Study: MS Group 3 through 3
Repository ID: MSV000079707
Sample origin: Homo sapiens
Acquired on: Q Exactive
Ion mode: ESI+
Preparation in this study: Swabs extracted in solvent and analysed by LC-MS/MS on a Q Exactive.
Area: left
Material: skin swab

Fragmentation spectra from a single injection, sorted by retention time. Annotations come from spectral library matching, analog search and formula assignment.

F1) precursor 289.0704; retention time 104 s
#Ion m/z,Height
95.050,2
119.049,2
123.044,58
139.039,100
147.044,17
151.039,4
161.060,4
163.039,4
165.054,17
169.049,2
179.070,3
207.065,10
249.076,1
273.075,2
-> The ion is C15H13O6+. Likely class: Flavonoids.
Peak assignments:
  207.065 C11H11O4+ loss of C4H2O2
  165.054 C9H9O3+ loss of C6H4O3
  163.039 C9H7O3+ loss of C6H6O3
  161.060 C10H9O2+ loss of C5H4O4
  147.044 C9H7O2+ loss of C6H6O4
  139.039 C7H7O3+ loss of C8H6O3
  123.044 C7H7O2+ loss of C8H6O4

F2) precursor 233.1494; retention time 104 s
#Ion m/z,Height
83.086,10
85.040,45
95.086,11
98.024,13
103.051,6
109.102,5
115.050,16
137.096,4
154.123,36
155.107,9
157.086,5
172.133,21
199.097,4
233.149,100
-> The ion is C10H21N2O4+.
Peak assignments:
  233.149 precursor
  172.133 C9H18NO2+ loss of CH3NO2
  157.086 C8H13O3+ loss of C2H8N2O
  155.107 C9H15O2+ loss of CH6N2O2
  154.123 C9H16NO+ loss of CH5NO3
  137.096 C9H13O+ loss of CH8N2O3
  115.050 C4H7N2O2+ loss of C6H14O2
  109.102 C8H13+ loss of C2H8N2O4
  103.051 C3H7N2O2+ loss of C7H14O2
  98.024 C4H4NO2+ loss of C6H17NO2
  95.086 C7H11+ loss of C3H10N2O4
  85.040 C3H5N2O+ loss of C7H16O3
  83.086 C6H11+ loss of C4H10N2O4

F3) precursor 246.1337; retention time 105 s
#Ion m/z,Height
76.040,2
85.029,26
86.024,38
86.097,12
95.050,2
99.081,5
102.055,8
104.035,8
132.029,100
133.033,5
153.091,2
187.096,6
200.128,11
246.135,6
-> C11H20NO5+; most likely C11H19NO5 as [M+H]+. No structure assigned. Likely class: Carboxylic acids and derivatives.
Peak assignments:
  246.135 precursor
  200.128 C10H18NO3+ loss of CH2O2
  187.096 C9H15O4+ loss of C2H5NO
  132.029 C4H6NO4+ loss of C7H14O
  104.035 C3H6NO3+ loss of C8H14O2
  102.055 C4H8NO2+ loss of C7H12O3
  99.081 C6H11O+ loss of C5H9NO4
  86.097 C5H12N+ loss of C6H8O5
  86.024 C3H4NO2+ loss of C8H16O3
  85.029 C4H5O2+ loss of C7H15NO3
Candidates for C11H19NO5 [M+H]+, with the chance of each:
  CCCCCC(=O)CC(NCC(=O)O)C(=O)O (in silico) (0.20)
  not listed (0.80)

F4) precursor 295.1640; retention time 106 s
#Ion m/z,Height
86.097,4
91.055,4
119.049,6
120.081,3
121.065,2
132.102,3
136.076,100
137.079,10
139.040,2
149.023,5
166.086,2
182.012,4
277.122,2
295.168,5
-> [M+H]+ of H-Tyr-Leu-OH (C15H22N2O4); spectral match. CC(C)CC(NC(=O)C(N)Cc1ccc(O)cc1)C(=O)O The isomer H-Tyr-Ile-OH (CCC(C)C(NC(=O)C(N)Cc1ccc(O)cc1)C(=O)O) fits about as well. (Organic acids and derivatives / Carboxylic acids and derivatives).
Peak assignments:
  295.168 precursor
  136.076 C8H10NO+ loss of C7H13NO3
  132.102 C6H14NO2+ loss of C9H9NO2
  121.065 C8H9O+ loss of C7H14N2O3
  119.049 C8H7O+ loss of C7H16N2O3
  91.055 C7H7+
  86.097 C5H12N+

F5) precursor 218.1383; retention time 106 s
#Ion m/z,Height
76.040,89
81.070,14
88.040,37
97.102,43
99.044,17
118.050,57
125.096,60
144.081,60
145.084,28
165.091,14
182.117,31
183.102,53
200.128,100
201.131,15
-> The ion is C10H20NO4+. Likely class: Carboxylic acids and derivatives.
Peak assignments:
  200.128 C10H18NO3+ loss of H2O
  183.102 C10H15O3+ loss of H2O + NH3
  182.117 C10H16NO2+ loss of 2 H2O
  165.091 C10H13O2+ loss of 2 H2O + NH3
  118.050 C4H8NO3+ loss of C6H12O
  99.044 C5H7O2+ loss of C5H13NO2
  97.102 C7H13+ loss of C3H7NO4
  88.040 C3H6NO2+ loss of C7H14O2
  81.070 C6H9+ loss of C4H11NO4
  76.040 C2H6NO2+ loss of C8H14O2

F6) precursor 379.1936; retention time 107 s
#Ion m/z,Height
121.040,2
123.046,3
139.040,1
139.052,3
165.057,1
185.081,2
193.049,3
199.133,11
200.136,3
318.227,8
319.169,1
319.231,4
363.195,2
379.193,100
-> No confident match or formula.

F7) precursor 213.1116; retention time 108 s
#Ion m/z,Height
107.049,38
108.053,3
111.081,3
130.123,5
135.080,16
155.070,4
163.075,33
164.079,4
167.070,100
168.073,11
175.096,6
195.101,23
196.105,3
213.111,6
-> The ion is C11H17O4+. Likely class: Phenols.
Peak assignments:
  213.111 precursor
  195.101 C11H15O3+ loss of H2O
  175.096 C8H15O4+ loss of C3H2
  167.070 C9H11O3+ loss of C2H6O
  163.075 C10H11O2+ loss of CH6O2
  135.080 C9H11O+ loss of C2H6O3
  107.049 C7H7O+ loss of C4H10O3

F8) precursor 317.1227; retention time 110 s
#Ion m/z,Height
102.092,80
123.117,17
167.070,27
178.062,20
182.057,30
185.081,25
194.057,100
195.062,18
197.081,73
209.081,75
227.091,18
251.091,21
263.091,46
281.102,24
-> C14H21O8+; most likely C14H20O8 as [M+H]+. No structure assigned.
Peak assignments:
  281.102 C14H17O6+ loss of 2 H2O
  263.091 C14H15O5+ loss of 3 H2O
  251.091 C13H15O5+ loss of CH6O3
  227.091 C11H15O5+ loss of C3H6O3
  209.081 C11H13O4+ loss of C3H8O4
  197.081 C10H13O4+ loss of C4H8O4
  194.057 C10H10O4+•
  185.081 C9H13O4+ loss of C5H8O4
  182.057 C9H10O4+•
  178.062 C10H10O3+•
  167.070 C9H11O3+ loss of C5H10O5
  123.117 C9H15+ loss of C5H6O8

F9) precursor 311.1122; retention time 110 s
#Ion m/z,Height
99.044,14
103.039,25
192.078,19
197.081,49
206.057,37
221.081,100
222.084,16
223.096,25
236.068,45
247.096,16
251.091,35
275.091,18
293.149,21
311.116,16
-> The ion is C15H19O7+.
Peak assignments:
  311.116 precursor
  275.091 C15H15O5+ loss of 2 H2O
  251.091 C13H15O5+ loss of C2H4O2
  247.096 C14H15O4+ loss of CH2O2 + H2O
  236.068 C12H12O5+•
  223.096 C12H15O4+ loss of C3H4O3
  221.081 C12H13O4+ loss of C3H6O3
  206.057 C11H10O4+•
  197.081 C10H13O4+ loss of C5H6O3
  192.078 C11H12O3+•
  103.039 C4H7O3+
  99.044 C5H7O2+

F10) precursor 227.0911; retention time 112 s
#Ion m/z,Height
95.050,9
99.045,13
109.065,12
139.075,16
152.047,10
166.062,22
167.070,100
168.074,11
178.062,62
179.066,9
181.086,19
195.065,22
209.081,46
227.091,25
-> The ion is C11H15O5+. Co-elutes with F8, which gives this ion as a fragment: possibly formed in the source.
Peak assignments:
  227.091 precursor
  209.081 C11H13O4+ loss of H2O
  195.065 C10H11O4+ loss of CH4O
  181.086 C10H13O3+ loss of CH2O2
  178.062 C10H10O3+•
  167.070 C9H11O3+ loss of C2H4O2
  166.062 C9H10O3+•
  139.075 C8H11O2+ loss of C3H4O3
  109.065 C7H9O+ loss of C4H6O4
  99.045 C5H7O2+ loss of C6H8O3
  95.050 C6H7O+ loss of C5H8O4

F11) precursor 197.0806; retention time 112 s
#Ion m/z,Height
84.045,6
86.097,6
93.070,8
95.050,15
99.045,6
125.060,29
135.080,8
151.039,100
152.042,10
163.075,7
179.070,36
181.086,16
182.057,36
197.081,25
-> The ion is C10H13O4+.
Peak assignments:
  197.081 precursor
  182.057 C9H10O4+•
  179.070 C10H11O3+ loss of H2O
  151.039 C8H7O3+ loss of C2H6O
  135.080 C9H11O+ loss of CH2O3
  125.060 C7H9O2+ loss of C3H4O2
  99.045 C5H7O2+ loss of C5H6O2
  95.050 C6H7O+ loss of C4H6O3
  93.070 C7H9+ loss of C3H4O4

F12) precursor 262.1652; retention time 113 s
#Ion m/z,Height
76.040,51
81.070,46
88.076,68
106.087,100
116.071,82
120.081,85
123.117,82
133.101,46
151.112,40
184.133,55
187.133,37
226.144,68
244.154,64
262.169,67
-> Unknown.

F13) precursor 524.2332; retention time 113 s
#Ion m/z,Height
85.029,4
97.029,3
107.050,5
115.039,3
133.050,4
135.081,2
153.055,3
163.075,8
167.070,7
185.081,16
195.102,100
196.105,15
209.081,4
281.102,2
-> C22H38NO13+; most likely C22H34O13 as [M+NH4]+. No structure assigned.
Peak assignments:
  195.102 C11H15O3+
  185.081 C9H13O4+
  167.070 C9H11O3+
  163.075 C10H11O2+
  107.050 C7H7O+
  85.029 C4H5O2+

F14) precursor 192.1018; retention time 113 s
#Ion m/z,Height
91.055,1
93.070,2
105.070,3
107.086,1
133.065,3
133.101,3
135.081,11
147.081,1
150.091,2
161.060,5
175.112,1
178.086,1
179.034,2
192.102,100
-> The ion is C11H14NO2+.
Peak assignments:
  192.102 precursor
  178.086 C10H12NO2+ loss of CH2
  161.060 C10H9O2+ loss of CH5N
  150.091 C9H12NO+ loss of C2H2O
  147.081 C10H11O+ loss of CH3NO
  135.081 C9H11O+ loss of C2H3NO
  133.101 C10H13+ loss of CHNO2
  133.065 C9H9O+ loss of C2H5NO
  107.086 C8H11+ loss of C3H3NO2
  105.070 C8H9+ loss of C3H5NO2
  93.070 C7H9+ loss of C4H5NO2
  91.055 C7H7+ loss of C4H7NO2

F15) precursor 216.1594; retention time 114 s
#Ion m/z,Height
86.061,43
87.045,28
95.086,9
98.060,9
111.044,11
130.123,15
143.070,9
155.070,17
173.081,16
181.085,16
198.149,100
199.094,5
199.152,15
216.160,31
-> C11H22NO3+; most likely C11H21NO3 as [M+H]+. No structure assigned.
Peak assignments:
  216.160 precursor
  198.149 C11H20NO2+ loss of H2O
  143.070 C7H11O3+ loss of C4H11N
  130.123 C7H16NO+ loss of C4H6O2
  111.044 C6H7O2+ loss of C5H15NO
  98.060 C5H8NO+ loss of C6H14O2
  95.086 C7H11+ loss of C4H11NO3
  87.045 C4H7O2+ loss of C7H15NO
  86.061 C4H8NO+ loss of C7H14O2

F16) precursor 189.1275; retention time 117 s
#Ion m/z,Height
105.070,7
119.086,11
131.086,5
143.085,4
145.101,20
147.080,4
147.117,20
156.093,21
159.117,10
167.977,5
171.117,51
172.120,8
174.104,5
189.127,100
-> The ion is C13H17O+.
Peak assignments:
  189.127 precursor
  171.117 C13H15+ loss of H2O
  159.117 C12H15+ loss of CH2O
  156.093 C12H12+•
  147.117 C11H15+ loss of C2H2O
  147.080 C10H11O+ loss of C3H6
  145.101 C11H13+ loss of C2H4O
  143.085 C11H11+ loss of C2H6O
  131.086 C10H11+ loss of C3H6O
  119.086 C9H11+ loss of C4H6O
  105.070 C8H9+ loss of C5H8O

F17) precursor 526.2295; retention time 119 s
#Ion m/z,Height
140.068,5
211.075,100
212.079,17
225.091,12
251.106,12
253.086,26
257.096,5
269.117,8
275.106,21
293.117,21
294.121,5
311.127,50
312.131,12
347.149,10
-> C25H36NO11+; most likely C25H32O11 as [M+NH4]+. No structure assigned. Likely class: Diarylheptanoids.
Peak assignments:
  347.149 C19H23O6+ loss of C6H13NO5
  275.106 C19H15O2+
  269.117 C17H17O3+
  257.096 C19H13O+
  253.086 C16H13O3+
  225.091 C15H13O2+
  211.075 C14H11O2+

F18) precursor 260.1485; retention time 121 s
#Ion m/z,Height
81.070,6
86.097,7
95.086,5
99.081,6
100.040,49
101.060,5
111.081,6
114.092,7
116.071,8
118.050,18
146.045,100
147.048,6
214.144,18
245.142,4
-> C12H22NO5+; most likely C12H21NO5 as [M+H]+. No structure assigned. Likely class: Carboxylic acids and derivatives.
Peak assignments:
  214.144 C11H20NO3+ loss of CH2O2
  146.045 C5H8NO4+ loss of C7H14O
  118.050 C4H8NO3+ loss of C8H14O2
  116.071 C5H10NO2+ loss of C7H12O3
  114.092 C6H12NO+ loss of C6H10O4
  111.081 C7H11O+ loss of C5H11NO4
  101.060 C5H9O2+ loss of C7H13NO3
  100.040 C4H6NO2+ loss of C8H16O3
  99.081 C6H11O+ loss of C6H11NO4
  95.086 C7H11+ loss of C5H11NO5
  86.097 C5H12N+ loss of C7H10O5
  81.070 C6H9+ loss of C6H13NO5

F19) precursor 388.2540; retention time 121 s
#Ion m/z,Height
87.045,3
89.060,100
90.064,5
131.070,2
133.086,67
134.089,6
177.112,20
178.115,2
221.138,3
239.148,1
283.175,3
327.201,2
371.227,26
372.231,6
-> Best structure, with high confidence: Octaethylene glycol, OCCOCCOCCOCCOCCOCCOCCOCCO (C16H34O9, [M+NH4]+). Likely class: Organooxygen compounds.
Peak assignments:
  371.227 C16H35O9+ loss of NH3
  177.112 C8H17O4+ (*CCOCCOCCOCCO)
  133.086 C6H13O3+ (*CCOCCOCCO)
  89.060 C4H9O2+ (*CCOCCO)
Candidates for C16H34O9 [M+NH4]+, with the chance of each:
  Octaethylene glycol, OCCOCCOCCOCCOCCOCCOCCOCCO (0.90)
  not listed (0.10)

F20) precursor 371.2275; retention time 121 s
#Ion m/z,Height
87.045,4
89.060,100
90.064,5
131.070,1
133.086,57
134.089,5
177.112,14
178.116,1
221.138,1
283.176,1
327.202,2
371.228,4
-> The ion is C16H35O9+. Likely class: Organooxygen compounds.
Peak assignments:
  371.228 precursor
  177.112 C8H17O4+ loss of C8H18O5
  133.086 C6H13O3+
  89.060 C4H9O2+
  87.045 C4H7O2+

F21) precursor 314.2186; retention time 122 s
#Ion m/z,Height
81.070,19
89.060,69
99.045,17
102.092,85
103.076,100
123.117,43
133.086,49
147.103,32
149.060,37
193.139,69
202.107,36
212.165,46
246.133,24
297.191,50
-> The ion is C13H32NO7+.
Peak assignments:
  297.191 C13H29O7+ loss of NH3
  212.165 C12H22NO2+ loss of CH10O5
  149.060 C9H9O2+ loss of C4H23NO5
  133.086 C6H13O3+ loss of C7H19NO4
  123.117 C9H15+ loss of C4H17NO7
  103.076 C5H11O2+
  99.045 C5H7O2+
  89.060 C4H9O2+
  81.070 C6H9+

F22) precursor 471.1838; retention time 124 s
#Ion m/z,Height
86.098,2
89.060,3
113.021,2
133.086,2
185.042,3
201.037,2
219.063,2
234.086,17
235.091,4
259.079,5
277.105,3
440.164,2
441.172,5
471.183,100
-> Not annotated.

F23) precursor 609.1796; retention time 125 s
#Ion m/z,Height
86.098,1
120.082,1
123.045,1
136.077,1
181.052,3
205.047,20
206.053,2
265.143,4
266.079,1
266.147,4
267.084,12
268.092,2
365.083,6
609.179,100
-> C26H34NaO15+; most likely C26H34O15 as [M+Na]+. No structure assigned.
Peak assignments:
  609.179 precursor
  267.084 C11H16NaO6+
  205.047 C9H10NaO4+
Candidates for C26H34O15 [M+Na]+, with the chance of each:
  COc1cc(C(=O)OCC2OC(OC(CO)C(O)c3cc(OC)c(O)c(OC)c3)C(O)C(O)C2O)cc(OC)c1O (0.31)
  COc1cc(C(=O)OCC2OC(Oc3c(OC)cc(C(O)C(O)CO)cc3OC)C(O)C(O)C2O)cc(OC)c1O (in silico) (0.11)
  not listed (0.58)

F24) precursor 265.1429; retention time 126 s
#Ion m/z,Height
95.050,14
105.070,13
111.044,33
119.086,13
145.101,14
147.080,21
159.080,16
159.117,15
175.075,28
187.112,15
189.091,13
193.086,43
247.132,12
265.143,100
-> Formula only (level 4): ion C15H21O4+; adduct uncertain.
Peak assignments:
  265.143 precursor
  247.132 C15H19O3+ loss of H2O
  193.086 C11H13O3+ loss of C4H8O
  189.091 C12H13O2+ loss of C3H8O2
  187.112 C13H15O+ loss of C2H6O3
  175.075 C11H11O2+ loss of C4H10O2
  159.117 C12H15+ loss of C3H6O4
  159.080 C11H11O+ loss of C4H10O3
  147.080 C10H11O+ loss of C5H10O3
  145.101 C11H13+ loss of C4H8O4
  119.086 C9H11+ loss of C6H10O4
  111.044 C6H7O2+ loss of C9H14O2
  105.070 C8H9+ loss of C7H12O4
  95.050 C6H7O+ loss of C9H14O3

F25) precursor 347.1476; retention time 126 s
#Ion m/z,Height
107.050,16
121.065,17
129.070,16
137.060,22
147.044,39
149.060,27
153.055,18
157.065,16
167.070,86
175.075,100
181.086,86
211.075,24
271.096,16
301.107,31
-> C19H23O6+; most likely C19H22O6 as [M+H]+. No structure assigned.
Peak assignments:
  301.107 C17H17O5+ loss of C2H6O
  271.096 C16H15O4+ loss of C3H8O2
  211.075 C14H11O2+ loss of C5H12O4
  181.086 C10H13O3+ loss of C9H10O3
  175.075 C11H11O2+ loss of C8H12O4
  167.070 C9H11O3+ loss of C10H12O3
  157.065 C11H9O+ loss of C8H14O5
  153.055 C8H9O3+ loss of C11H14O3
  149.060 C9H9O2+ loss of C10H14O4
  147.044 C9H7O2+
  137.060 C8H9O2+
  129.070 C10H9+
  121.065 C8H9O+
  107.050 C7H7O+

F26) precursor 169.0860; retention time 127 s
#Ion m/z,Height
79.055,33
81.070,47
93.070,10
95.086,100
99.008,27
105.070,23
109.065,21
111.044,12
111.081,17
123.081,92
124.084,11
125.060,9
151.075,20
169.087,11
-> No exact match. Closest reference: Terrein, CCCC1CC(=O)C(=O)C1=O ([M+H]+ 155.0703), shifted by +14.0157 (+CH2). (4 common, 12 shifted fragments) That gives C9H12O3 ([M+H]+). The link is tentative.
Peak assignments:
  169.087 precursor
  151.075 C9H11O2+ loss of H2O
  125.060 C7H9O2+ loss of C2H4O
  123.081 C8H11O+ loss of CH2O2
  111.081 C7H11O+ loss of C2H2O2
  111.044 C6H7O2+ loss of C3H6O
  109.065 C7H9O+ loss of C2H4O2
  105.070 C8H9+ loss of CH2O2 + H2O
  99.008 C4H3O3+ loss of C5H10
  95.086 C7H11+ loss of C2H2O3
  93.070 C7H9+ loss of C2H4O3
  81.070 C6H9+ loss of C3H4O3
  79.055 C6H7+ loss of C3H6O3

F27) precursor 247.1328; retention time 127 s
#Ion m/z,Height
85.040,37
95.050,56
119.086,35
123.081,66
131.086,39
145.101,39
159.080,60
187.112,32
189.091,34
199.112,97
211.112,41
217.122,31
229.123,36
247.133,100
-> The ion is C15H19O3+.
Peak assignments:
  247.133 precursor
  229.123 C15H17O2+ loss of H2O
  217.122 C14H17O2+ loss of CH2O
  211.112 C15H15O+ loss of 2 H2O
  199.112 C14H15O+ loss of CH4O2
  189.091 C12H13O2+ loss of C3H6O
  187.112 C13H15O+ loss of C2H4O2
  159.080 C11H11O+ loss of C4H8O2
  145.101 C11H13+ loss of C4H6O3
  131.086 C10H11+ loss of C5H8O3
  123.081 C8H11O+ loss of C7H8O2
  119.086 C9H11+ loss of C6H8O3
  95.050 C6H7O+ loss of C9H12O2

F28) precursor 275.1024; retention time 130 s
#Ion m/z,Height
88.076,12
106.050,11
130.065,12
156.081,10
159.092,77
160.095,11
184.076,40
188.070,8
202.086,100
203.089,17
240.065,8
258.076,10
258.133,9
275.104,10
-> Best formula C14H14N2O4 as [M+H]+; not identified further.
Peak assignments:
  275.104 precursor
  258.076 C14H12NO4+ loss of NH3
  240.065 C14H10NO3+ loss of H2O + NH3
  202.086 C12H12NO2+ loss of C2H3NO2
  188.070 C11H10NO2+ loss of C3H5NO2
  184.076 C12H10NO+ loss of C2H5NO3
  159.092 C10H11N2+ loss of C4H4O4
  156.081 C11H10N+ loss of C3H5NO4
  130.065 C9H8N+ loss of C5H7NO4
  106.050 C3H8NO3+ loss of C11H7NO
  88.076 C4H10NO+ loss of C10H5NO3

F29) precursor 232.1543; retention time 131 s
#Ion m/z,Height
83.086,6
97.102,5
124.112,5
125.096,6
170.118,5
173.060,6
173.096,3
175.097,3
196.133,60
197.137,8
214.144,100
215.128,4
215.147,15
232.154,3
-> The ion is C11H22NO4+.
Peak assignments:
  232.154 precursor
  214.144 C11H20NO3+ loss of H2O
  196.133 C11H18NO2+ loss of 2 H2O
  170.118 C9H16NO2+ loss of C2H6O2
  124.112 C8H14N+ loss of C3H8O4
  97.102 C7H13+ loss of C4H9NO4
  83.086 C6H11+ loss of C5H11NO4

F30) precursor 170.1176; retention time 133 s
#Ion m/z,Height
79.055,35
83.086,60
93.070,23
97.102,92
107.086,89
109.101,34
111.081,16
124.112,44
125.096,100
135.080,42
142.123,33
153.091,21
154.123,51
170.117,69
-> The ion is C9H16NO2+.
Peak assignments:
  170.117 precursor
  153.091 C9H13O2+ loss of NH3
  142.123 C8H16NO+ loss of CO
  135.080 C9H11O+ loss of H2O + NH3
  124.112 C8H14N+ loss of CH2O2
  111.081 C7H11O+ loss of C2H5NO
  109.101 C8H13+ loss of CH3NO2
  107.086 C8H11+ loss of CH5NO2
  97.102 C7H13+ loss of C2H3NO2
  93.070 C7H9+ loss of C2H7NO2
  83.086 C6H11+ loss of C3H5NO2
  79.055 C6H7+ loss of C3H9NO2

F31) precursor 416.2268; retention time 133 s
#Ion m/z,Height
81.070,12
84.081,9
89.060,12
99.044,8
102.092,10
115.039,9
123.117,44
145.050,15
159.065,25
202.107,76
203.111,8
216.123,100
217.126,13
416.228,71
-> C20H34NO8+; most likely C20H33NO8 as [M+H]+. No structure assigned.
Peak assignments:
  416.228 precursor
  216.123 C10H18NO4+
  202.107 C9H16NO4+
  159.065 C7H11O4+
  145.050 C6H9O4+
  123.117 C9H15+
  115.039 C5H7O3+
  102.092 C5H12NO+
  99.044 C5H7O2+
  89.060 C4H9O2+
  84.081 C5H10N+
  81.070 C6H9+

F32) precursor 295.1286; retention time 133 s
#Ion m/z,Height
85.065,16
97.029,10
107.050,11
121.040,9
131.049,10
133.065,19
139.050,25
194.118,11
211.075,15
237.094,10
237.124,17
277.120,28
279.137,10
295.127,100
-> Not annotated.

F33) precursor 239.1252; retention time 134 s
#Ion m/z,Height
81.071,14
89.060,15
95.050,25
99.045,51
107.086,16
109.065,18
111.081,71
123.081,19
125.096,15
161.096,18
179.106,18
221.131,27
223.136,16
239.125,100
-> The ion is C11H20NaO4+. This ion alone may not settle the call.
Peak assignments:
  239.125 precursor
  179.106 C11H15O2+ loss of H5NaO2
  161.096 C11H13O+ loss of H7NaO3
  123.081 C8H11O+ loss of C3H9NaO3
  111.081 C7H11O+ loss of C4H9NaO3
  109.065 C7H9O+ loss of C4H11NaO3
  107.086 C8H11+ loss of C3H9NaO4
  99.045 C5H7O2+ loss of C6H13NaO2
  95.050 C6H7O+ loss of C5H13NaO3
  89.060 C4H9O2+ loss of C7H11NaO2
  81.071 C6H9+ loss of C5H11NaO4
